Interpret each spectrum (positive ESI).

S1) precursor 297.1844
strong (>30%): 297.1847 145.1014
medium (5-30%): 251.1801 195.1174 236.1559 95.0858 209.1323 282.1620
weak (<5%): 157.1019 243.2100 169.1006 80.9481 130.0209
The ion is C20H25O2+. Class: Prenol lipids. It comes off at 417 s.
Assigned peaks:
297.1847 = precursor
282.1620 = C19H22O2+•
251.1801 = C19H23+ loss of CH2O2
236.1559 = C18H20+•
209.1323 = C16H17+ loss of C4H8O2
195.1174 = C15H15+
169.1006 = C13H13+
157.1019 = C12H13+
145.1014 = C11H13+
95.0858 = C7H11+

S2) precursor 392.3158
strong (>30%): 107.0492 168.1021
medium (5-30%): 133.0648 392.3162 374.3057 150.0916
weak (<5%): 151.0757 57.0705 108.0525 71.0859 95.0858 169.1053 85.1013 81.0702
Ion C24H42NO3+, likely [M+H]+ of C24H41NO3; structure open. It comes off at 418 s.
Ranked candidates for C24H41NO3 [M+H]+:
0.16 CCCCCCCCCCCCCCC(=O)NC(CO)Cc1ccc(O)cc1 (in silico)
0.84 something else
Assigned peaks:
392.3162 = precursor
374.3057 = C24H40NO2+ loss of H2O
168.1021 = C9H14NO2+
151.0757 = C9H11O2+
150.0916 = C9H12NO+
133.0648 = C9H9O+
107.0492 = C7H7O+

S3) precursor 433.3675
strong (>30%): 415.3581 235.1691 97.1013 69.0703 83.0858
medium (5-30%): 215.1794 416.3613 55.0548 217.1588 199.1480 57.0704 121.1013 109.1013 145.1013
Tentative composition C28H49O3+. It comes off at 419 s.
Assigned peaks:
415.3581 = C28H47O2+ loss of H2O
235.1691 = C15H23O2+
217.1588 = C15H21O+
215.1794 = C16H23+
199.1480 = C15H19+
145.1013 = C11H13+
121.1013 = C9H13+
109.1013 = C8H13+
97.1013 = C7H13+
83.0858 = C6H11+
69.0703 = C5H9+
57.0704 = C4H9+
55.0548 = C4H7+

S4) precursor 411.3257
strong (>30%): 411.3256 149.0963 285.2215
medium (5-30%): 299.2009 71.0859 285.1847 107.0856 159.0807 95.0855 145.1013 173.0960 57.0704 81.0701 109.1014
The ion is C28H43O2+. It comes off at 420 s.
Assigned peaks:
411.3256 = precursor
299.2009 = C20H27O2+
285.2215 = C20H29O+
285.1847 = C19H25O2+
173.0960 = C12H13O+
159.0807 = C11H11O+
149.0963 = C10H13O+
145.1013 = C11H13+
109.1014 = C8H13+
107.0856 = C8H11+
95.0855 = C7H11+
81.0701 = C6H9+
71.0859 = C5H11+
57.0704 = C4H9+

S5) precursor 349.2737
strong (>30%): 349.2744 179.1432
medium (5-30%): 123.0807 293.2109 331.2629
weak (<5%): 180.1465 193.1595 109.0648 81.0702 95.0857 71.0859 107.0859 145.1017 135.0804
The ion is C22H37O3+. It comes off at 420 s.
Assigned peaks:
349.2744 = precursor
331.2629 = C22H35O2+ loss of H2O
293.2109 = C18H29O3+ loss of C4H8
179.1432 = C12H19O+
123.0807 = C8H11O+

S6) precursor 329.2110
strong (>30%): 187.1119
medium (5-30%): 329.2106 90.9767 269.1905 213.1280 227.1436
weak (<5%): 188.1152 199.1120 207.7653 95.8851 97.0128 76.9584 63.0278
Ion C21H29O3+, likely [M+H]+ of C21H28O3; structure open. It comes off at 423 s.
Ranked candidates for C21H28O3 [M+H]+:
0.49 methyl 7-oxodehydroabietate, COC(=O)C1(C)CCCC2(C)c3ccc(C(C)C)cc3C(=O)CC12
0.14 COC(=O)C1(C)CCCC2(C)c3cc(O)c(C(C)C)cc3C=CC12
0.06 C=C(C)c1cc(O)cc2c1CCC1C(C)(C(=O)OC)CCCC21C
0.31 something else
Assigned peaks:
329.2106 = precursor
269.1905 = C19H25O+ loss of C2H4O2
227.1436 = C16H19O+
213.1280 = C15H17O+
187.1119 = C13H15O+

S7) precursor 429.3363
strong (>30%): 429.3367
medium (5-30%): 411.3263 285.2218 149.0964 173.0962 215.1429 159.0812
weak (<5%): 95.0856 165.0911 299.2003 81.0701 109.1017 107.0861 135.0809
The ion is C28H45O3+. It comes off at 427 s.
Assigned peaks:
429.3367 = precursor
411.3263 = C28H43O2+ loss of H2O
299.2003 = C20H27O2+
285.2218 = C20H29O+
215.1429 = C15H19O+
173.0962 = C12H13O+
165.0911 = C10H13O2+
159.0812 = C11H11O+
149.0964 = C10H13O+
135.0809 = C9H11O+
109.1017 = C8H13+
107.0861 = C8H11+
95.0856 = C7H11+
81.0701 = C6H9+

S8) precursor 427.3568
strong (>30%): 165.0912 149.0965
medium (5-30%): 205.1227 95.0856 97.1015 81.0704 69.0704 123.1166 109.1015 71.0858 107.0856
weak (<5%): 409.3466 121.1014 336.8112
The ion is C29H47O2+. It comes off at 428 s.
Assigned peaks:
409.3466 = C29H45O+ loss of H2O
205.1227 = C13H17O2+
165.0912 = C10H13O2+
149.0965 = C10H13O+
123.1166 = C9H15+
121.1014 = C9H13+
109.1015 = C8H13+
107.0856 = C8H11+
97.1015 = C7H13+
95.0856 = C7H11+
81.0704 = C6H9+
71.0858 = C5H11+
69.0704 = C5H9+

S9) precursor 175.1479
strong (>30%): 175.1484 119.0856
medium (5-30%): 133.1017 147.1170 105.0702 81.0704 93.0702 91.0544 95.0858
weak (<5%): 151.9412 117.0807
The ion is C13H19+. It comes off at 430 s.
Ranked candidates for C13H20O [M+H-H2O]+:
0.12 2,5,5-trimethyl-1,3,6,7-tetrahydronaphthalen-2-ol, CC1(O)CC=C2C(=CCCC2(C)C)C1
0.03 CC1=CC2=CC(O)CC(C)(C)C2CC1 (in silico)
0.85 something else
Assigned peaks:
175.1484 = precursor
147.1170 = C11H15+ loss of C2H4
133.1017 = C10H13+ loss of C3H6
119.0856 = C9H11+ loss of C4H8
105.0702 = C8H9+ loss of C5H10
95.0858 = C7H11+ loss of C6H8
93.0702 = C7H9+ loss of C6H10
91.0544 = C7H7+ loss of C6H12
81.0704 = C6H9+ loss of C7H10

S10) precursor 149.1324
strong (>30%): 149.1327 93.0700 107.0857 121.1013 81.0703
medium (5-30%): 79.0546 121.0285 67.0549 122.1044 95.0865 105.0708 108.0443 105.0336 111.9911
The ion is C11H17+. It comes off at 430 s.
Assigned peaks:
149.1327 = precursor
121.1013 = C9H13+ loss of C2H4
107.0857 = C8H11+ loss of C3H6
105.0708 = C8H9+ loss of C3H8
95.0865 = C7H11+ loss of C4H6
93.0700 = C7H9+ loss of C4H8
81.0703 = C6H9+ loss of C5H8
79.0546 = C6H7+ loss of C5H10
67.0549 = C5H7+ loss of C6H10

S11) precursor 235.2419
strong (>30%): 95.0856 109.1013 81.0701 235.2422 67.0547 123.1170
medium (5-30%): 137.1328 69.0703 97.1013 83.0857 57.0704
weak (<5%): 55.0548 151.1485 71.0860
The ion is C17H31+. It comes off at 431 s.
Ranked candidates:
0.14 heptadeca-8,10-dien-7-ol, CCCCCCC=CC=CC(O)CCCCCC as [M+H-H2O]+
0.14 heptadeca-9,11-dien-8-ol, CCCCCC=CC=CC(O)CCCCCCC as [M+H-H2O]+
0.13 heptadeca-7,9-dien-6-ol, CCCCCCCC=CC=CC(O)CCCCC as [M+H-H2O]+
0.08 3Z,6Z,9Z-Heptadecatriene, CCC=CCC=CCC=CCCCCCCC as [M+H]+
0.51 something else
Assigned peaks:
235.2422 = precursor
137.1328 = C10H17+ loss of C7H14
123.1170 = C9H15+
109.1013 = C8H13+
97.1013 = C7H13+
95.0856 = C7H11+
83.0857 = C6H11+
81.0701 = C6H9+
69.0703 = C5H9+
67.0547 = C5H7+
57.0704 = C4H9+
55.0548 = C4H7+

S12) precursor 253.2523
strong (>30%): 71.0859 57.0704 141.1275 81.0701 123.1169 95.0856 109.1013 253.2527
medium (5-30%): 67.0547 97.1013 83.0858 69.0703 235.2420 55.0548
The ion is C17H33O+. Class: Fatty Acyls. It comes off at 431 s.
Assigned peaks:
253.2527 = precursor
235.2420 = C17H31+ loss of H2O
141.1275 = C9H17O+
123.1169 = C9H15+
109.1013 = C8H13+
97.1013 = C7H13+
95.0856 = C7H11+
83.0858 = C6H11+
81.0701 = C6H9+
71.0859 = C5H11+
69.0703 = C5H9+
67.0547 = C5H7+
57.0704 = C4H9+
55.0548 = C4H7+

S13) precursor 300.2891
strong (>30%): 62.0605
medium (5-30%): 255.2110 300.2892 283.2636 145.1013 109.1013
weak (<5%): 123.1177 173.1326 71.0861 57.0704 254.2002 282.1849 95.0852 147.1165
N-acylethanolamine; NAE 16:0; C18H37NO2; [M+H]+. It comes off at 436 s.
Assigned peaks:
300.2892 = precursor
283.2636 = C18H35O2+ loss of NH3
123.1177 = C9H15+
109.1013 = C8H13+
71.0861 = C5H11+
62.0605 = C2H8NO+

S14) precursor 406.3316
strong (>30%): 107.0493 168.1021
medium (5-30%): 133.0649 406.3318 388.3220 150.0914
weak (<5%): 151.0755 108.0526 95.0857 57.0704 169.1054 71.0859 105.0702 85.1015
Ion C25H44NO3+, likely [M+H]+ of C25H43NO3; structure open. It comes off at 438 s.
Ranked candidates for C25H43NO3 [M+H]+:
0.17 CCCCCCCCCCCCCCCC(=O)NC(CO)Cc1ccc(O)cc1 (in silico)
0.83 something else
Assigned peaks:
406.3318 = precursor
388.3220 = C25H42NO2+ loss of H2O
168.1021 = C9H14NO2+
150.0914 = C9H12NO+
133.0649 = C9H9O+
107.0493 = C7H7O+

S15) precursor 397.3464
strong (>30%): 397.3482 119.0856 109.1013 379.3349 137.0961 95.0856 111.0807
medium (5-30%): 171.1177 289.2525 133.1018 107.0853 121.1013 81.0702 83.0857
The ion is C28H45O+. Class: Steroids and steroid derivatives. It comes off at 440 s.
Assigned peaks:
397.3482 = precursor
289.2525 = C20H33O+
171.1177 = C13H15+
137.0961 = C9H13O+
133.1018 = C10H13+
121.1013 = C9H13+
119.0856 = C9H11+
111.0807 = C7H11O+
109.1013 = C8H13+
107.0853 = C8H11+
95.0856 = C7H11+
83.0857 = C6H11+
81.0702 = C6H9+

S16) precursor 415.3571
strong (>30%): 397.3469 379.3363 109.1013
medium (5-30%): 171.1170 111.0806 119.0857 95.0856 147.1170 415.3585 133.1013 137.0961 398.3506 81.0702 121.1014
Ion C28H47O2+, likely [M+H]+ of C28H46O2; structure open. It comes off at 441 s.
Ranked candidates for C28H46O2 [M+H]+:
0.19 C=C1C(=C(C)C=C2CCCC3(C)C2CCC3C(C)CCCC(C)C)CC(O)CC1O
0.08 C=C1C(=CC=C2CCCC3(C)C2CCC3C(C)CCCC(C)C)CC(O)C(C)C1O
0.06 CC(C)CCCC(C)C1CC(=O)C2(C)C3=CCC4CC(O)CCC4(C)C3CCC12C
0.05 C=C1C(=CC=C2CCCC3(C)C2CCC3C(C)CCCC(C)(C)O)CC(O)CC1C
0.05 C=C1CC(C)C(O)(O)CC1=CC=C1CCCC2(C)C1CCC2C(C)CCCC(C)C
0.57 something else
Assigned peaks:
415.3585 = precursor
397.3469 = C28H45O+ loss of H2O
379.3363 = C28H43+ loss of 2 H2O
171.1170 = C13H15+
147.1170 = C11H15+
137.0961 = C9H13O+
133.1013 = C10H13+
121.1014 = C9H13+
119.0857 = C9H11+
111.0806 = C7H11O+
109.1013 = C8H13+
95.0856 = C7H11+
81.0702 = C6H9+

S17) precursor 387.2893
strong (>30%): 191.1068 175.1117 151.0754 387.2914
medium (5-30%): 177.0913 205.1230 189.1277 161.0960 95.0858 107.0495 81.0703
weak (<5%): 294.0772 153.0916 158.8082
Tentative composition C25H39O3+. It comes off at 442 s.
Assigned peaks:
387.2914 = precursor
205.1230 = C13H17O2+
191.1068 = C12H15O2+
189.1277 = C13H17O+
177.0913 = C11H13O2+
175.1117 = C12H15O+
161.0960 = C11H13O+
151.0754 = C9H11O2+
107.0495 = C7H7O+
95.0858 = C7H11+
81.0703 = C6H9+

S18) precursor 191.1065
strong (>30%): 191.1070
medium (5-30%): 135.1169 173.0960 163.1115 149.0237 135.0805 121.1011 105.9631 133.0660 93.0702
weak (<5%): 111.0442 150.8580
The ion is C12H15O2+. It comes off at 443 s.
Assigned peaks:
191.1070 = precursor
173.0960 = C12H13O+ loss of H2O
163.1115 = C11H15O+ loss of CO
135.1169 = C10H15+ loss of C2O2
135.0805 = C9H11O+ loss of C3H4O
133.0660 = C9H9O+ loss of C3H6O
121.1011 = C9H13+ loss of C3H2O2
111.0442 = C6H7O2+ loss of C6H8
93.0702 = C7H9+ loss of C5H6O2

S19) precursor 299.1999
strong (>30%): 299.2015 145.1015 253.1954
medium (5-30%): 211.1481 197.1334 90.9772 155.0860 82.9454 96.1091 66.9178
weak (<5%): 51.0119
The ion is C20H27O2+. Class: Prenol lipids. It comes off at 449 s.
Ranked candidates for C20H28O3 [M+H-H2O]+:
0.30 CC(C)(O)c1ccc2c(c1)CCC1C(C)(C(=O)O)CCCC21C
0.11 CC(C)c1ccc2c(c1)C(O)CC1C(C)(C(=O)O)CCCC21C
0.59 something else
Assigned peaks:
299.2015 = precursor
253.1954 = C19H25+ loss of CH2O2
211.1481 = C16H19+ loss of C4H8O2
197.1334 = C15H17+
155.0860 = C12H11+
145.1015 = C11H13+

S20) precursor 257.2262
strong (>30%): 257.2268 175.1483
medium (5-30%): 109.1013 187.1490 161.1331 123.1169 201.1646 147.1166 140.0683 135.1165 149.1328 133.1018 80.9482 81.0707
The ion is C19H29+. It comes off at 450 s.
Assigned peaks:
257.2268 = precursor
201.1646 = C15H21+ loss of C4H8
187.1490 = C14H19+ loss of C5H10
175.1483 = C13H19+ loss of C6H10
161.1331 = C12H17+ loss of C7H12
149.1328 = C11H17+
147.1166 = C11H15+
135.1165 = C10H15+
133.1018 = C10H13+
123.1169 = C9H15+
109.1013 = C8H13+
81.0707 = C6H9+

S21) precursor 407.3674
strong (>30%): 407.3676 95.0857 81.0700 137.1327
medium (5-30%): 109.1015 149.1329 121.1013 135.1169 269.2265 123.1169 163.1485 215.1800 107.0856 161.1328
The ion is C30H47+. It comes off at 467 s.
Assigned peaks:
407.3676 = precursor
269.2265 = C20H29+
215.1800 = C16H23+
163.1485 = C12H19+
161.1328 = C12H17+
149.1329 = C11H17+
137.1327 = C10H17+
135.1169 = C10H15+
123.1169 = C9H15+
121.1013 = C9H13+
109.1015 = C8H13+
107.0856 = C8H11+
95.0857 = C7H11+
81.0700 = C6H9+

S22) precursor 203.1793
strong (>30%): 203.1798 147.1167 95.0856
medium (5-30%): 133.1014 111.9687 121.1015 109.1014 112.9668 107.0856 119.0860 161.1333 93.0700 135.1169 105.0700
The ion is C15H23+. It comes off at 468 s.
Assigned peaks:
203.1798 = precursor
161.1333 = C12H17+ loss of C3H6
147.1167 = C11H15+ loss of C4H8
135.1169 = C10H15+ loss of C5H8
133.1014 = C10H13+ loss of C5H10
121.1015 = C9H13+ loss of C6H10
119.0860 = C9H11+ loss of C6H12
109.1014 = C8H13+ loss of C7H10
107.0856 = C8H11+ loss of C7H12
105.0700 = C8H9+ loss of C7H14
95.0856 = C7H11+
93.0700 = C7H9+

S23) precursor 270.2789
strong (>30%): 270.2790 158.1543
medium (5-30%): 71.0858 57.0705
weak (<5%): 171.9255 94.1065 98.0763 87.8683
Ion C17H36NO+, likely [M+H]+ of C17H35NO; structure open. It comes off at 471 s.
Ranked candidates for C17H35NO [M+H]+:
0.28 N,N-bis(2-ethylhexyl)formamide, CCCCC(CC)CN(C=O)CC(CC)CCCC
0.06 N,N-dioctylformamide, CCCCCCCCN(C=O)CCCCCCCC
0.04 N-octylnonanamide, CCCCCCCCNC(=O)CCCCCCCC
0.62 something else
Assigned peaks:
270.2790 = precursor
158.1543 = C9H20NO+
71.0858 = C5H11+
57.0705 = C4H9+

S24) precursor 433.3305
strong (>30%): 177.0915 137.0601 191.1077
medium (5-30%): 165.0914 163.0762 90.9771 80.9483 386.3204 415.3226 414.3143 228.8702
The ion is C27H45O4+. Class: Prenol lipids. It comes off at 479 s.
Assigned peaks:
415.3226 = C27H43O3+ loss of H2O
191.1077 = C12H15O2+
177.0915 = C11H13O2+
165.0914 = C10H13O2+
163.0762 = C10H11O2+
137.0601 = C8H9O2+

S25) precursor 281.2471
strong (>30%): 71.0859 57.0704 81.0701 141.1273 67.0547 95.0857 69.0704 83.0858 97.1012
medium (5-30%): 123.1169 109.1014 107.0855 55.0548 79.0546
The ion is C18H33O2+. It comes off at 490 s.
Assigned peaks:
141.1273 = C9H17O+
123.1169 = C9H15+
109.1014 = C8H13+
107.0855 = C8H11+
97.1012 = C7H13+
95.0857 = C7H11+
83.0858 = C6H11+
81.0701 = C6H9+
79.0546 = C6H7+
71.0859 = C5H11+
69.0704 = C5H9+
67.0547 = C5H7+
57.0704 = C4H9+
55.0548 = C4H7+

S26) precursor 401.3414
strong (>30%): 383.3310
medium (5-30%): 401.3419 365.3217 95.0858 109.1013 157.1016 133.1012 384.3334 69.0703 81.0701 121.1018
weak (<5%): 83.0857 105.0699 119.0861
The ion is C27H45O2+. It comes off at 505 s.
Assigned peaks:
401.3419 = precursor
383.3310 = C27H43O+ loss of H2O
365.3217 = C27H41+ loss of 2 H2O
157.1016 = C12H13+
133.1012 = C10H13+
121.1018 = C9H13+
119.0861 = C9H11+
109.1013 = C8H13+
105.0699 = C8H9+
95.0858 = C7H11+
83.0857 = C6H11+
81.0701 = C6H9+
69.0703 = C5H9+

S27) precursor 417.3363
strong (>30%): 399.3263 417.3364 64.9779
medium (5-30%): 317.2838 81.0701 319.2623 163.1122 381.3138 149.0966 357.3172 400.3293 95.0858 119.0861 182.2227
The ion is C27H45O3+. It comes off at 516 s.
Assigned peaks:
417.3364 = precursor
399.3263 = C27H43O2+ loss of H2O
317.2838 = C22H37O+
163.1122 = C11H15O+
149.0966 = C10H13O+
119.0861 = C9H11+
95.0858 = C7H11+
81.0701 = C6H9+

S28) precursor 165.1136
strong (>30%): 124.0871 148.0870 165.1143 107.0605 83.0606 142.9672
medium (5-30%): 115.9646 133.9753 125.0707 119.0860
The ion is C8H13N4+. It comes off at 522 s.
Assigned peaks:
165.1143 = precursor
148.0870 = C8H10N3+ loss of NH3
124.0871 = C6H10N3+ loss of C2H3N
107.0605 = C6H7N2+ loss of C2H6N2
83.0606 = C4H7N2+ loss of C4H6N2

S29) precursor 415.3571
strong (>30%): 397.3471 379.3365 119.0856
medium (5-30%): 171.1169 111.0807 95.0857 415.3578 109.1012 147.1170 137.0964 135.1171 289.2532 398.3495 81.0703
Ion C28H47O2+, likely [M+H]+ of C28H46O2; structure open. It comes off at 527 s.
Assigned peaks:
415.3578 = precursor
397.3471 = C28H45O+ loss of H2O
379.3365 = C28H43+ loss of 2 H2O
289.2532 = C20H33O+
171.1169 = C13H15+
147.1170 = C11H15+
137.0964 = C9H13O+
135.1171 = C10H15+
119.0856 = C9H11+
111.0807 = C7H11O+
109.1012 = C8H13+
95.0857 = C7H11+
81.0703 = C6H9+

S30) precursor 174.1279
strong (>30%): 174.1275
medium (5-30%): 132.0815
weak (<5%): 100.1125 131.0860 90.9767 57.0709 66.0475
Ion C12H16N+, likely [M+H]+ of C12H15N; structure open. It comes off at 529 s.
Assigned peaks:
174.1275 = precursor
132.0815 = C9H10N+ loss of C3H6
131.0860 = C10H11+ loss of C2H5N
57.0709 = C4H9+

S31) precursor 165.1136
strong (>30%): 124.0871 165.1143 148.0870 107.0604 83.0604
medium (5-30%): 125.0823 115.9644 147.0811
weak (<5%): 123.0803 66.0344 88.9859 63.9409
The ion is C8H13N4+. It comes off at 553 s.
Assigned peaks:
165.1143 = precursor
148.0870 = C8H10N3+ loss of NH3
125.0823 = C5H9N4+ loss of C3H4
124.0871 = C6H10N3+ loss of C2H3N
107.0604 = C6H7N2+ loss of C2H6N2
83.0604 = C4H7N2+ loss of C4H6N2
66.0344 = C4H4N+ loss of C4H9N3

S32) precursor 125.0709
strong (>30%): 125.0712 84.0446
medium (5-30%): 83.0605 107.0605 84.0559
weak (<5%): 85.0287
The ion is C6H9N2O+. It comes off at 556 s.
Assigned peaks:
125.0712 = precursor
107.0605 = C6H7N2+ loss of H2O
84.0446 = C4H6NO+ loss of C2H3N
83.0605 = C4H7N2+ loss of C2H2O

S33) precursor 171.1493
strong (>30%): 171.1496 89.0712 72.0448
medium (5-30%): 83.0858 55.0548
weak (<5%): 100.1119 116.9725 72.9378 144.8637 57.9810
Ion C9H19N2O+, likely [M+H]+ of C9H18N2O; structure open. It comes off at 567 s.
Ranked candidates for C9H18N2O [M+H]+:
0.28 3-Cyclohexyl-1,1-dimethylurea, CN(C)C(=O)NC1CCCCC1
0.72 something else
Assigned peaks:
171.1496 = precursor
89.0712 = C3H9N2O+ loss of C6H10
83.0858 = C6H11+ loss of C3H8N2O
72.0448 = C3H6NO+ loss of C6H13N
55.0548 = C4H7+

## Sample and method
Species: Rattus norvegicus
MS platform: Q Exactive
Preparation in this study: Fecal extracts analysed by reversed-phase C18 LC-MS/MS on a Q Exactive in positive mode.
Treatment: prebiotic diet
Setting: normal light-dark cycle
Material: feces
Data set: ONR Primary - Rat - fecal
Keywords: ONR, Stool, metabolomics, sleep, GNPS
